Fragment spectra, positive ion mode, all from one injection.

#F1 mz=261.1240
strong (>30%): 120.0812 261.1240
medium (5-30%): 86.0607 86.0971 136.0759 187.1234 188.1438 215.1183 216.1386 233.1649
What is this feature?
Ion C14H17N2O3+, likely [M+H]+ of C14H16N2O3; structure open. Observed at 5.8 min.
Assigned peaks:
- 86.0607: C4H8NO+ loss of C10H9NO2
- 86.0971: C5H12N+ loss of C9H5NO3
- 120.0812: C8H10N+ loss of C6H7NO3
- 136.0759: C8H10NO+ loss of C6H7NO2
- 187.1234: C12H15N2+ loss of C2H2O3
- 215.1183: C13H15N2O+ loss of CH2O2
- 261.1240: C14H17N2O3+ (precursor)
Ranked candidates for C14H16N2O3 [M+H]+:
- cyclo(Phe-4-Hyp), O=C1C(Cc2ccccc2)N=C(O)C2CC(O)CN12 (0.26)
- cyclo(-L-Phe-D-6-Hyp), O=C1C(Cc2ccccc2)N=C(O)C2(O)CCCN12 (0.10)
- 3S-hydroxylcyclo(S-Pro-S-Phe), O=C1NC(Cc2ccccc2)C(=O)N2C(O)CCC12 (0.04)
- not listed (0.60)

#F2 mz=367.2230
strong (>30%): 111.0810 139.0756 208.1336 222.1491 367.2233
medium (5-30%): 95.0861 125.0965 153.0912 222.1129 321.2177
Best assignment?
Ion C19H31N2O5+, likely [M+H]+ of C19H30N2O5; structure open. Likely class: Carboxylic acids and derivatives. Observed at 5.8 min.
Assigned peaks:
- 95.0861: C7H11+
- 111.0810: C7H11O+
- 125.0965: C8H13O+
- 139.0756: C8H11O2+
- 153.0912: C9H13O2+
- 208.1336: C12H18NO2+ loss of C7H13NO3
- 222.1129: C12H16NO3+ loss of C7H15NO2
- 222.1491: C13H20NO2+ loss of C6H11NO3
- 321.2177: C18H29N2O3+ loss of CH2O2
- 367.2233: C19H31N2O5+ (precursor)

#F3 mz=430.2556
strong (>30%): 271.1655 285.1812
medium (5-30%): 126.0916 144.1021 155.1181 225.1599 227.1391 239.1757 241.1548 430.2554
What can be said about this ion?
Ion C20H36N3O7+, likely [M+H]+ of C20H35N3O7; structure open. Likely class: Carboxylic acids and derivatives. Observed at 5.8 min.
Assigned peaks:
- 126.0916: C7H12NO+
- 144.1021: C7H14NO2+
- 155.1181: C8H15N2O+
- 225.1599: C12H21N2O2+
- 227.1391: C11H19N2O3+
- 239.1757: C13H23N2O2+ loss of C7H13NO5
- 241.1548: C12H21N2O3+ loss of C8H15NO4
- 271.1655: C13H23N2O4+ loss of C7H13NO3
- 285.1812: C14H25N2O4+ loss of C6H11NO3
- 430.2554: C20H36N3O7+ (precursor)

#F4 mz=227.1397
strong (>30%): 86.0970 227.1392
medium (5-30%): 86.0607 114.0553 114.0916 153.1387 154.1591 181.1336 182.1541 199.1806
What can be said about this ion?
The ion is C11H19N2O3+. Observed at 5.9 min.
Assigned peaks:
- 86.0607: C4H8NO+ loss of C7H11NO2
- 86.0970: C5H12N+ loss of C6H7NO3
- 114.0553: C5H8NO2+ loss of C6H11NO
- 114.0916: C6H12NO+ loss of C5H7NO2
- 153.1387: C9H17N2+ loss of C2H2O3
- 181.1336: C10H17N2O+ loss of CH2O2
- 227.1392: C11H19N2O3+ (precursor)

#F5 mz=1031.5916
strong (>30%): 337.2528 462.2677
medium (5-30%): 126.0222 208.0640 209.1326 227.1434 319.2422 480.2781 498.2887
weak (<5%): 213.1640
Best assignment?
The ion is C52H91N2O14S2+. Observed at 5.9 min.
Assigned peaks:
- 126.0222: C2H8NO3S+
- 208.0640: C7H14NO4S+
- 213.1640: C16H21+
- 227.1434: C16H19O+
- 462.2677: C26H40NO4S+
Ranked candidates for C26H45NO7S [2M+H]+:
- Taurocholic acid, CC(CCC(=O)NCCS(=O)(=O)O)C1CCC2C3C(O)CC4CC(O)CCC4(C)C3CC(O)C12C (0.30)
- not listed (0.70)

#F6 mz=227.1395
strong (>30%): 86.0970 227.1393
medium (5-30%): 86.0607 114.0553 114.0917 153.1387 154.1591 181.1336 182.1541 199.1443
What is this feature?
Ion C11H19N2O3+, likely [M+H]+ of C11H18N2O3; structure open. Observed at 5.9 min.
Assigned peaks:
- 86.0607: C4H8NO+ loss of C7H11NO2
- 86.0970: C5H12N+ loss of C6H7NO3
- 114.0553: C5H8NO2+ loss of C6H11NO
- 114.0917: C6H12NO+ loss of C5H7NO2
- 153.1387: C9H17N2+ loss of C2H2O3
- 181.1336: C10H17N2O+ loss of CH2O2
- 199.1443: C10H19N2O2+ loss of CO
- 227.1393: C11H19N2O3+ (precursor)
Ranked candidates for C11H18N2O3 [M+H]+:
- cyclo(L-Leu-L-4-Hyp), CC(C)CC1NC(=O)C2CC(O)CN2C1=O (0.15)
- CC(C)CC1NC(=O)C2C(O)CCN2C1=O (0.11)
- CCC(C)C1NC(=O)C2CC(O)CN2C1=O (0.06)
- CCC(C)C1NC(=O)C2C(O)CCN2C1=O (0.04)
- CC(C)CC1N=C(O)C2CCC(O)N2C1=O (0.03)
- not listed (0.61)

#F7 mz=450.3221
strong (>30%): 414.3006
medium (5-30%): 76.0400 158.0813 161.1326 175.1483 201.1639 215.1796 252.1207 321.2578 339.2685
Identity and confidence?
[M+H]+, C26H43NO5, CC(CCC(=O)NCC(=O)O)C1CCC2C3C(O)CC4CC(O)CCC4(C)C3CCC12C, Glycoursodeoxycholic acid [level 2] Ambiguous: glycodeoxycholic acid (CC(CCC(=O)NCC(=O)O)C1CCC2C3CCC4CC(O)CCC4(C)C3CC(O)C12C) fits too. Observed at 6.0 min.
Assigned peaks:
- 76.0400: C2H6NO2+
- 158.0813: C7H12NO3+
- 161.1326: C12H17+
- 175.1483: C13H19+
- 201.1639: C15H21+
- 215.1796: C16H23+
- 321.2578: C24H33+ loss of C2H11NO5
- 339.2685: C24H35O+ loss of C2H9NO4
- 414.3006: C26H40NO3+ loss of 2 H2O

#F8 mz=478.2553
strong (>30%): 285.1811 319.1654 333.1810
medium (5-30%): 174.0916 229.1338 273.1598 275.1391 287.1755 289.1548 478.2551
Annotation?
Ion C24H36N3O7+, likely [M+H]+ of C24H35N3O7; structure open. Observed at 6.0 min.
Assigned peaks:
- 174.0916: C11H12NO+
- 229.1338: C14H17N2O+
- 273.1598: C16H21N2O2+
- 275.1391: C15H19N2O3+
- 285.1811: C14H25N2O4+ loss of C10H11NO3
- 287.1755: C17H23N2O2+ loss of C7H13NO5
- 289.1548: C16H21N2O3+ loss of C8H15NO4
- 319.1654: C17H23N2O4+ loss of C7H13NO3
- 333.1810: C18H25N2O4+ loss of C6H11NO3
- 478.2551: C24H36N3O7+ (precursor)

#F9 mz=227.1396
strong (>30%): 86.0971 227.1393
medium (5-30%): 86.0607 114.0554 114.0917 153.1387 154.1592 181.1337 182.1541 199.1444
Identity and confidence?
The ion is C11H19N2O3+. Likely class: Carboxylic acids and derivatives. Observed at 6.0 min.
Assigned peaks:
- 86.0607: C4H8NO+ loss of C7H11NO2
- 86.0971: C5H12N+ loss of C6H7NO3
- 114.0554: C5H8NO2+ loss of C6H11NO
- 114.0917: C6H12NO+ loss of C5H7NO2
- 153.1387: C9H17N2+ loss of C2H2O3
- 181.1337: C10H17N2O+ loss of CH2O2
- 199.1444: C10H19N2O2+ loss of CO
- 227.1393: C11H19N2O3+ (precursor)

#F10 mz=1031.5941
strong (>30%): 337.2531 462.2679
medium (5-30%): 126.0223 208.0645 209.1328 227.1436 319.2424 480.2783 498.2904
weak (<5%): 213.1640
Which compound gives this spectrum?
The ion is C52H91N2O14S2+. Likely class: Steroids and steroid derivatives. Observed at 6.1 min.
Assigned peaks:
- 126.0223: C2H8NO3S+
- 208.0645: C7H14NO4S+
- 213.1640: C16H21+
- 227.1436: C16H19O+
- 462.2679: C26H40NO4S+
Ranked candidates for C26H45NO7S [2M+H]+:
- Taurocholic acid, CC(CCC(=O)NCCS(=O)(=O)O)C1CCC2C3C(O)CC4CC(O)CCC4(C)C3CC(O)C12C (0.30)
- not listed (0.70)

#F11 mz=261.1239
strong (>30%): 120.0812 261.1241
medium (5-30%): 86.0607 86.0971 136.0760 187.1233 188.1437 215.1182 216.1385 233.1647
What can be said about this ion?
Ion C14H17N2O3+, likely [M+H]+ of C14H16N2O3; structure open. Observed at 6.1 min.
Assigned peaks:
- 86.0607: C4H8NO+ loss of C10H9NO2
- 86.0971: C5H12N+ loss of C9H5NO3
- 120.0812: C8H10N+ loss of C6H7NO3
- 136.0760: C8H10NO+ loss of C6H7NO2
- 187.1233: C12H15N2+ loss of C2H2O3
- 215.1182: C13H15N2O+ loss of CH2O2
- 261.1241: C14H17N2O3+ (precursor)
Ranked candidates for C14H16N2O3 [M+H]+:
- cyclo(Phe-4-Hyp), O=C1C(Cc2ccccc2)N=C(O)C2CC(O)CN12 (0.26)
- cyclo(-L-Phe-D-6-Hyp), O=C1C(Cc2ccccc2)N=C(O)C2(O)CCCN12 (0.10)
- 3S-hydroxylcyclo(S-Pro-S-Phe), O=C1NC(Cc2ccccc2)C(=O)N2C(O)CCC12 (0.04)
- not listed (0.60)

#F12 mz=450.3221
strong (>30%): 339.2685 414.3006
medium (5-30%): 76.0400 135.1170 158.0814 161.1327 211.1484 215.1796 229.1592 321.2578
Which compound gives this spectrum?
Glycoursodeoxycholic acid, CC(CCC(=O)NCC(=O)O)C1CCC2C3C(O)CC4CC(O)CCC4(C)C3CCC12C or a close isomer (C26H43NO5, [M+H]+). Observed at 6.1 min.
Assigned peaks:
- 76.0400: C2H6NO2+
- 135.1170: C10H15+
- 158.0814: C7H12NO3+
- 161.1327: C12H17+
- 211.1484: C16H19+
- 215.1796: C16H23+
- 229.1592: C16H21O+
- 321.2578: C24H33+ loss of C2H11NO5
- 339.2685: C24H35O+ loss of C2H9NO4
- 414.3006: C26H40NO3+ loss of 2 H2O
Ranked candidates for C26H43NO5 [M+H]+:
- glycodeoxycholic acid, CC(CCC(=O)NCC(=O)O)C1CCC2C3CCC4CC(O)CCC4(C)C3CC(O)C12C (0.30)
- Glycoursodeoxycholic acid, CC(CCC(=O)NCC(=O)O)C1CCC2C3C(O)CC4CC(O)CCC4(C)C3CCC12C (0.11)
- not listed (0.59)

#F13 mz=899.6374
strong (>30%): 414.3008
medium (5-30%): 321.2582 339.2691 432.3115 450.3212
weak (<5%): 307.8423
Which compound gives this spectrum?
The ion is C52H87N2O10+. Likely class: Steroids and steroid derivatives. Observed at 6.1 min.
Assigned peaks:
- 321.2582: C24H33+
- 339.2691: C24H35O+
- 414.3008: C26H40NO3+
- 432.3115: C26H42NO4+
- 450.3212: C26H44NO5+
Ranked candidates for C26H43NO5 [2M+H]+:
- glycodeoxycholic acid, CC(CCC(=O)NCC(=O)O)C1CCC2C3CCC4CC(O)CCC4(C)C3CC(O)C12C (0.30)
- Glycoursodeoxycholic acid, CC(CCC(=O)NCC(=O)O)C1CCC2C3C(O)CC4CC(O)CCC4(C)C3CCC12C (0.29)
- Glycohyodeoxycholic acid, CC(CCC(=O)NCC(=O)O)C1CCC2C3CC(O)C4CC(O)CCC4(C)C3CCC12C (0.04)
- not listed (0.37)

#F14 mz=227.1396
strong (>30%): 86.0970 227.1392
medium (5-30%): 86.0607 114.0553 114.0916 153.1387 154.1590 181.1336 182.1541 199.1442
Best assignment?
The ion is C11H19N2O3+. Observed at 6.1 min.
Assigned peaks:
- 86.0607: C4H8NO+ loss of C7H11NO2
- 86.0970: C5H12N+ loss of C6H7NO3
- 114.0553: C5H8NO2+ loss of C6H11NO
- 114.0916: C6H12NO+ loss of C5H7NO2
- 153.1387: C9H17N2+ loss of C2H2O3
- 181.1336: C10H17N2O+ loss of CH2O2
- 199.1442: C10H19N2O2+ loss of CO
- 227.1392: C11H19N2O3+ (precursor)

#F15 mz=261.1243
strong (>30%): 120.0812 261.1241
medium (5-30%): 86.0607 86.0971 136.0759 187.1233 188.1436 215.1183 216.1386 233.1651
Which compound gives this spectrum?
Ion C14H17N2O3+, likely [M+H]+ of C14H16N2O3; structure open. Likely class: Carboxylic acids and derivatives. Observed at 6.2 min.
Assigned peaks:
- 86.0607: C4H8NO+ loss of C10H9NO2
- 86.0971: C5H12N+ loss of C9H5NO3
- 120.0812: C8H10N+ loss of C6H7NO3
- 136.0759: C8H10NO+ loss of C6H7NO2
- 187.1233: C12H15N2+ loss of C2H2O3
- 215.1183: C13H15N2O+ loss of CH2O2
- 261.1241: C14H17N2O3+ (precursor)
Ranked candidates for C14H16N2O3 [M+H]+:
- cyclo(Phe-4-Hyp), O=C1C(Cc2ccccc2)N=C(O)C2CC(O)CN12 (0.26)
- cyclo(-L-Phe-D-6-Hyp), O=C1C(Cc2ccccc2)N=C(O)C2(O)CCCN12 (0.10)
- 3S-hydroxylcyclo(S-Pro-S-Phe), O=C1NC(Cc2ccccc2)C(=O)N2C(O)CCC12 (0.04)
- not listed (0.60)

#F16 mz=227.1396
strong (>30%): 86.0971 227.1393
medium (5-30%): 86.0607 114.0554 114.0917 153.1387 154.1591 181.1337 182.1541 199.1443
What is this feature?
The ion is C11H19N2O3+. Likely class: Carboxylic acids and derivatives. Observed at 6.2 min.
Assigned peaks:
- 86.0607: C4H8NO+ loss of C7H11NO2
- 86.0971: C5H12N+ loss of C6H7NO3
- 114.0554: C5H8NO2+ loss of C6H11NO
- 114.0917: C6H12NO+ loss of C5H7NO2
- 153.1387: C9H17N2+ loss of C2H2O3
- 181.1337: C10H17N2O+ loss of CH2O2
- 199.1443: C10H19N2O2+ loss of CO
- 227.1393: C11H19N2O3+ (precursor)

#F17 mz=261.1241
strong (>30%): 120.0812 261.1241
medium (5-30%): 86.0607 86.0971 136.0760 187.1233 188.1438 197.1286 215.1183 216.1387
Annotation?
Ion C14H17N2O3+, likely [M+H]+ of C14H16N2O3; structure open. Observed at 6.3 min.
Assigned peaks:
- 86.0607: C4H8NO+ loss of C10H9NO2
- 86.0971: C5H12N+ loss of C9H5NO3
- 120.0812: C8H10N+ loss of C6H7NO3
- 136.0760: C8H10NO+ loss of C6H7NO2
- 187.1233: C12H15N2+ loss of C2H2O3
- 215.1183: C13H15N2O+ loss of CH2O2
- 261.1241: C14H17N2O3+ (precursor)
Ranked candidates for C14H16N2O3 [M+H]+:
- cyclo(Phe-4-Hyp), O=C1C(Cc2ccccc2)N=C(O)C2CC(O)CN12 (0.26)
- cyclo(-L-Phe-D-6-Hyp), O=C1C(Cc2ccccc2)N=C(O)C2(O)CCCN12 (0.10)
- 3S-hydroxylcyclo(S-Pro-S-Phe), O=C1NC(Cc2ccccc2)C(=O)N2C(O)CCC12 (0.04)
- not listed (0.60)

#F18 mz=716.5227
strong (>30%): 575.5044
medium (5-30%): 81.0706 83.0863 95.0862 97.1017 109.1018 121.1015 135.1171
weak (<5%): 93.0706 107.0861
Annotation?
Level 3: PE 34:2 | C39H74NO8P | [M+H]+. Sum composition; the individual chains are not resolved. Observed at 6.3 min.
Assigned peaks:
- 81.0706: C6H9+
- 83.0863: C6H11+
- 93.0706: C7H9+
- 95.0862: C7H11+
- 97.1017: C7H13+
- 107.0861: C8H11+
- 109.1018: C8H13+
- 121.1015: C9H13+
- 135.1171: C10H15+
- 575.5044: C37H67O4+ loss of C2H8NO4P

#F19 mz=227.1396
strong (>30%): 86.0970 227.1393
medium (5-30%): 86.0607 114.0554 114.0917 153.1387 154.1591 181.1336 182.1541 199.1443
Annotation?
The ion is C11H19N2O3+. Likely class: Carboxylic acids and derivatives. Observed at 6.3 min.
Assigned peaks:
- 86.0607: C4H8NO+ loss of C7H11NO2
- 86.0970: C5H12N+ loss of C6H7NO3
- 114.0554: C5H8NO2+ loss of C6H11NO
- 114.0917: C6H12NO+ loss of C5H7NO2
- 153.1387: C9H17N2+ loss of C2H2O3
- 181.1336: C10H17N2O+ loss of CH2O2
- 199.1443: C10H19N2O2+ loss of CO
- 227.1393: C11H19N2O3+ (precursor)

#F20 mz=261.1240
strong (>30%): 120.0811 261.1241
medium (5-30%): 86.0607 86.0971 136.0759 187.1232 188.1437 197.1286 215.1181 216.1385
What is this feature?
Ion C14H17N2O3+, likely [M+H]+ of C14H16N2O3; structure open. Observed at 6.4 min.
Assigned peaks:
- 86.0607: C4H8NO+ loss of C10H9NO2
- 86.0971: C5H12N+ loss of C9H5NO3
- 120.0811: C8H10N+ loss of C6H7NO3
- 136.0759: C8H10NO+ loss of C6H7NO2
- 187.1232: C12H15N2+ loss of C2H2O3
- 215.1181: C13H15N2O+ loss of CH2O2
- 261.1241: C14H17N2O3+ (precursor)
Ranked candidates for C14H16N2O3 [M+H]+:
- cyclo(Phe-4-Hyp), O=C1C(Cc2ccccc2)N=C(O)C2CC(O)CN12 (0.26)
- cyclo(-L-Phe-D-6-Hyp), O=C1C(Cc2ccccc2)N=C(O)C2(O)CCCN12 (0.10)
- 3S-hydroxylcyclo(S-Pro-S-Phe), O=C1NC(Cc2ccccc2)C(=O)N2C(O)CCC12 (0.04)
- not listed (0.60)

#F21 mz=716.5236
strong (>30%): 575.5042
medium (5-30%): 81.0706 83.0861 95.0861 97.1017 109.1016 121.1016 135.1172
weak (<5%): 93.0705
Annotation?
Level 3: PE 34:2 | C39H74NO8P | [M+H]+. Observed at 6.4 min.
Assigned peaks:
- 81.0706: C6H9+
- 83.0861: C6H11+
- 93.0705: C7H9+
- 95.0861: C7H11+
- 97.1017: C7H13+
- 109.1016: C8H13+
- 121.1016: C9H13+
- 135.1172: C10H15+
- 575.5042: C37H67O4+ loss of C2H8NO4P

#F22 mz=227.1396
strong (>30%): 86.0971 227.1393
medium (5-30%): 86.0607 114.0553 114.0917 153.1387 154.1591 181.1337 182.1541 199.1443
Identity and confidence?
The ion is C11H19N2O3+. Observed at 6.4 min.
Assigned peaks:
- 86.0607: C4H8NO+ loss of C7H11NO2
- 86.0971: C5H12N+ loss of C6H7NO3
- 114.0553: C5H8NO2+ loss of C6H11NO
- 114.0917: C6H12NO+ loss of C5H7NO2
- 153.1387: C9H17N2+ loss of C2H2O3
- 181.1337: C10H17N2O+ loss of CH2O2
- 199.1443: C10H19N2O2+ loss of CO
- 227.1393: C11H19N2O3+ (precursor)

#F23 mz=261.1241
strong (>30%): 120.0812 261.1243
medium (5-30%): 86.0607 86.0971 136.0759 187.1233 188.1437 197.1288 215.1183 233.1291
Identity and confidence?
Ion C14H17N2O3+, likely [M+H]+ of C14H16N2O3; structure open. Observed at 6.5 min.
Assigned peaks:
- 86.0607: C4H8NO+ loss of C10H9NO2
- 86.0971: C5H12N+ loss of C9H5NO3
- 120.0812: C8H10N+ loss of C6H7NO3
- 136.0759: C8H10NO+ loss of C6H7NO2
- 187.1233: C12H15N2+ loss of C2H2O3
- 215.1183: C13H15N2O+ loss of CH2O2
- 233.1291: C13H17N2O2+ loss of CO
- 261.1243: C14H17N2O3+ (precursor)
Ranked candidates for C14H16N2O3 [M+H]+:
- cyclo(Phe-4-Hyp), O=C1C(Cc2ccccc2)N=C(O)C2CC(O)CN12 (0.26)
- cyclo(-L-Phe-D-6-Hyp), O=C1C(Cc2ccccc2)N=C(O)C2(O)CCCN12 (0.10)
- 3S-hydroxylcyclo(S-Pro-S-Phe), O=C1NC(Cc2ccccc2)C(=O)N2C(O)CCC12 (0.04)
- not listed (0.60)

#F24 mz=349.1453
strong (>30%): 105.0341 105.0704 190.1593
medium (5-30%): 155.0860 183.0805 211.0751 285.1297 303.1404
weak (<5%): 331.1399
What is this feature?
The ion is C22H21O4+. Observed at 6.5 min.
Assigned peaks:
- 105.0341: C7H5O+
- 105.0704: C8H9+
- 155.0860: C12H11+ loss of C10H10O4
- 183.0805: C13H11O+ loss of C9H10O3
- 211.0751: C14H11O2+ loss of C8H10O2

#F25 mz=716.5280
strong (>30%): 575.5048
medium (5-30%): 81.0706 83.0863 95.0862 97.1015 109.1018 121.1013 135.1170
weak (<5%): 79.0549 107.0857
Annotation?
C39H74NO8P, [M+H]+: PE 34:2 or an isomer (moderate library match). Sum composition; the individual chains are not resolved. Observed at 6.5 min.
Assigned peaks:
- 95.0862: C7H11+
- 97.1015: C7H13+
- 107.0857: C8H11+
- 109.1018: C8H13+
- 121.1013: C9H13+
- 135.1170: C10H15+
- 575.5048: C37H67O4+ loss of C2H8NO4P

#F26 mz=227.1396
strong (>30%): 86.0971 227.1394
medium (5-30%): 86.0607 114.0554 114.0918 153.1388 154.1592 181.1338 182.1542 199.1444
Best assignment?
The ion is C11H19N2O3+. Observed at 6.5 min.
Assigned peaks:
- 86.0607: C4H8NO+ loss of C7H11NO2
- 86.0971: C5H12N+ loss of C6H7NO3
- 114.0554: C5H8NO2+ loss of C6H11NO
- 114.0918: C6H12NO+ loss of C5H7NO2
- 153.1388: C9H17N2+ loss of C2H2O3
- 181.1338: C10H17N2O+ loss of CH2O2
- 199.1444: C10H19N2O2+ loss of CO
- 227.1394: C11H19N2O3+ (precursor)

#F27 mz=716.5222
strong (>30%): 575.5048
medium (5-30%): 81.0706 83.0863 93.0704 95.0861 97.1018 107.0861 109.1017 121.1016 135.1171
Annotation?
Level 3: PE 34:2 | C39H74NO8P | [M+H]+. Observed at 6.5 min.
Assigned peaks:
- 81.0706: C6H9+
- 83.0863: C6H11+
- 93.0704: C7H9+
- 95.0861: C7H11+
- 97.1018: C7H13+
- 107.0861: C8H11+
- 109.1017: C8H13+
- 121.1016: C9H13+
- 135.1171: C10H15+
- 575.5048: C37H67O4+ loss of C2H8NO4P

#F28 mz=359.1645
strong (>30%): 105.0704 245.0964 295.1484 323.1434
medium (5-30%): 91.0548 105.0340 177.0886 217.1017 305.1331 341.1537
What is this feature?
Ion C24H23O3+, likely [M+H]+ of C24H22O3; structure open. Observed at 6.6 min.
Assigned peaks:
- 91.0548: C7H7+
- 105.0340: C7H5O+
- 105.0704: C8H9+
- 217.1017: C17H13+ loss of C7H10O3
- 245.0964: C18H13O+ loss of C6H10O2
- 295.1484: C23H19+ loss of CH2O2 + H2O
- 305.1331: C24H17+ loss of 3 H2O
- 323.1434: C24H19O+ loss of 2 H2O
- 341.1537: C24H21O2+ loss of H2O

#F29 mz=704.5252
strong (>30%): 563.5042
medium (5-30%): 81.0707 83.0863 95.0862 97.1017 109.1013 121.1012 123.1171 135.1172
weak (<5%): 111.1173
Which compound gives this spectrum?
Lipid: PE 33:1 (C38H74NO8P, [M+H]+). Observed at 6.6 min.
Assigned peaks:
- 81.0707: C6H9+
- 83.0863: C6H11+
- 95.0862: C7H11+
- 97.1017: C7H13+
- 109.1013: C8H13+
- 111.1173: C8H15+
- 121.1012: C9H13+
- 123.1171: C9H15+
- 135.1172: C10H15+
- 563.5042: C36H67O4+ loss of C2H8NO4P

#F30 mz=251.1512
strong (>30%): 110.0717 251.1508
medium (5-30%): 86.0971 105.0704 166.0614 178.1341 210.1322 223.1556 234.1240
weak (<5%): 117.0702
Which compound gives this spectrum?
Tentative composition C12H19N4O2+. Likely class: Carboxylic acids and derivatives. Observed at 6.6 min.
Assigned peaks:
- 86.0971: C5H12N+ loss of C7H7N3O2
- 105.0704: C8H9+ loss of C4H10N4O2
- 110.0717: C5H8N3+ loss of C7H11NO2
- 117.0702: C9H9+ loss of C3H10N4O2
- 166.0614: C7H8N3O2+ loss of C5H11N
- 178.1341: C10H16N3+ loss of C2H3NO2
- 223.1556: C11H19N4O+ loss of CO
- 234.1240: C12H16N3O2+ loss of NH3
- 251.1508: C12H19N4O2+ (precursor)

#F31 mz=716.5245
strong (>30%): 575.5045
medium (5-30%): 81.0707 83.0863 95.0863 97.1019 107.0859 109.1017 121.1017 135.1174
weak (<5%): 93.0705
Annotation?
Lipid: PE 34:2 (C39H74NO8P, [M+H]+). Only the total of carbons and double bonds is known. Observed at 6.6 min.
Assigned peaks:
- 81.0707: C6H9+
- 83.0863: C6H11+
- 93.0705: C7H9+
- 95.0863: C7H11+
- 97.1019: C7H13+
- 107.0859: C8H11+
- 109.1017: C8H13+
- 121.1017: C9H13+
- 135.1174: C10H15+
- 575.5045: C37H67O4+ loss of C2H8NO4P

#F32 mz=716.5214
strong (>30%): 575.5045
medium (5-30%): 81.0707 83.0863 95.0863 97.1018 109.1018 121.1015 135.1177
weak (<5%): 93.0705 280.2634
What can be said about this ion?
Lipid: PE 34:2 (C39H74NO8P, [M+H]+). Observed at 6.6 min.
Assigned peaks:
- 81.0707: C6H9+
- 83.0863: C6H11+
- 93.0705: C7H9+
- 95.0863: C7H11+
- 97.1018: C7H13+
- 109.1018: C8H13+
- 121.1015: C9H13+
- 135.1177: C10H15+
- 280.2634: C18H34NO+
- 575.5045: C37H67O4+ loss of C2H8NO4P

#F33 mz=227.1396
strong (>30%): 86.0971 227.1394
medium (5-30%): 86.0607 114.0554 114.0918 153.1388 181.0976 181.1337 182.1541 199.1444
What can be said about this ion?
The ion is C11H19N2O3+. Observed at 6.6 min.
Assigned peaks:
- 86.0607: C4H8NO+ loss of C7H11NO2
- 86.0971: C5H12N+ loss of C6H7NO3
- 114.0554: C5H8NO2+ loss of C6H11NO
- 114.0918: C6H12NO+ loss of C5H7NO2
- 153.1388: C9H17N2+ loss of C2H2O3
- 181.0976: C9H13N2O2+ loss of C2H6O
- 181.1337: C10H17N2O+ loss of CH2O2
- 199.1444: C10H19N2O2+ loss of CO
- 227.1394: C11H19N2O3+ (precursor)

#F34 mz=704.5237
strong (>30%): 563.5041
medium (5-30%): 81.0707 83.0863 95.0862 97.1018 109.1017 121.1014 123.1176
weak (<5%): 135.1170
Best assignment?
Fragments are those of a phosphatidylethanolamine. Mass fits PE 33:1, C38H74NO8P, as [M+H]+. Observed at 6.7 min.
Assigned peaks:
- 81.0707: C6H9+
- 83.0863: C6H11+
- 95.0862: C7H11+
- 97.1018: C7H13+
- 109.1017: C8H13+
- 121.1014: C9H13+
- 123.1176: C9H15+
- 135.1170: C10H15+
- 563.5041: C36H67O4+ loss of C2H8NO4P

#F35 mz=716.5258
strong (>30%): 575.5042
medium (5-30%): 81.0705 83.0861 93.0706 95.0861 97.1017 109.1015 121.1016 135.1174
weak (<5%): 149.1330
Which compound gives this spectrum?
Lipid: PE 34:2 (C39H74NO8P, [M+H]+). Observed at 6.7 min.
Assigned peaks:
- 81.0705: C6H9+
- 83.0861: C6H11+
- 93.0706: C7H9+
- 95.0861: C7H11+
- 97.1017: C7H13+
- 109.1015: C8H13+
- 121.1016: C9H13+
- 135.1174: C10H15+
- 149.1330: C11H17+
- 575.5042: C37H67O4+ loss of C2H8NO4P

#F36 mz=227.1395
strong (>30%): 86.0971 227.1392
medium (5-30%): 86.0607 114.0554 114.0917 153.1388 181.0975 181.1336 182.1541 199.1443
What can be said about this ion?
Ion C11H19N2O3+, likely [M+H]+ of C11H18N2O3; structure open. Observed at 6.7 min.
Assigned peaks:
- 86.0607: C4H8NO+ loss of C7H11NO2
- 86.0971: C5H12N+ loss of C6H7NO3
- 114.0554: C5H8NO2+ loss of C6H11NO
- 114.0917: C6H12NO+ loss of C5H7NO2
- 153.1388: C9H17N2+ loss of C2H2O3
- 181.0975: C9H13N2O2+ loss of C2H6O
- 181.1336: C10H17N2O+ loss of CH2O2
- 199.1443: C10H19N2O2+ loss of CO
- 227.1392: C11H19N2O3+ (precursor)
Ranked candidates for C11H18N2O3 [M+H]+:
- CC(C)CC1NC(=O)C2C(O)CCN2C1=O (0.27)
- cyclo(L-Leu-L-4-Hyp), CC(C)CC1NC(=O)C2CC(O)CN2C1=O (0.12)
- cyclo(2-Hydroxy-Pro-Leu), CC(C)CC1NC(=O)C2(O)CCCN2C1=O (0.09)
- CCC(C)C1NC(=O)C2C(O)CCN2C1=O (0.06)
- CC(C)CC1N=C(O)C2CCC(O)N2C1=O (0.06)
- not listed (0.40)

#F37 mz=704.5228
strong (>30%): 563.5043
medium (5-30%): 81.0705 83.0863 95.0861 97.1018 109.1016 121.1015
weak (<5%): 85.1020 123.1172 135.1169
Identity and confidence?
PE 33:1, C38H74NO8P, [M+H]+; phosphatidylethanolamine by its class-specific fragments. Observed at 6.8 min.
Assigned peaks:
- 81.0705: C6H9+
- 83.0863: C6H11+
- 85.1020: C6H13+
- 95.0861: C7H11+
- 97.1018: C7H13+
- 109.1016: C8H13+
- 121.1015: C9H13+
- 123.1172: C9H15+
- 135.1169: C10H15+
- 563.5043: C36H67O4+ loss of C2H8NO4P

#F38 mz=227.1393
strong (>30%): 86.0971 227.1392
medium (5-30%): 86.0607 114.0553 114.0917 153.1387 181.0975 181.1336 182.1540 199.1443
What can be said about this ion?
Ion C11H19N2O3+, likely [M+H]+ of C11H18N2O3; structure open. Observed at 6.8 min.
Assigned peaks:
- 86.0607: C4H8NO+ loss of C7H11NO2
- 86.0971: C5H12N+ loss of C6H7NO3
- 114.0553: C5H8NO2+ loss of C6H11NO
- 114.0917: C6H12NO+ loss of C5H7NO2
- 153.1387: C9H17N2+ loss of C2H2O3
- 181.0975: C9H13N2O2+ loss of C2H6O
- 181.1336: C10H17N2O+ loss of CH2O2
- 199.1443: C10H19N2O2+ loss of CO
- 227.1392: C11H19N2O3+ (precursor)
Ranked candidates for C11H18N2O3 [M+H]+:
- CC(C)CC1NC(=O)C2C(O)CCN2C1=O (0.27)
- cyclo(L-Leu-L-4-Hyp), CC(C)CC1NC(=O)C2CC(O)CN2C1=O (0.12)
- cyclo(2-Hydroxy-Pro-Leu), CC(C)CC1NC(=O)C2(O)CCCN2C1=O (0.09)
- CCC(C)C1NC(=O)C2C(O)CCN2C1=O (0.06)
- CC(C)CC1N=C(O)C2CCC(O)N2C1=O (0.06)
- not listed (0.40)

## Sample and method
Source: Alteromonas
Instrument: Q Exactive
Preparation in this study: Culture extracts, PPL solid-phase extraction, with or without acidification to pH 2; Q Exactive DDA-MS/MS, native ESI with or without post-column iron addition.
Medium: iron-supplemented medium
Genotype: wild type
Extract: PPL SPE, not acidified
Project: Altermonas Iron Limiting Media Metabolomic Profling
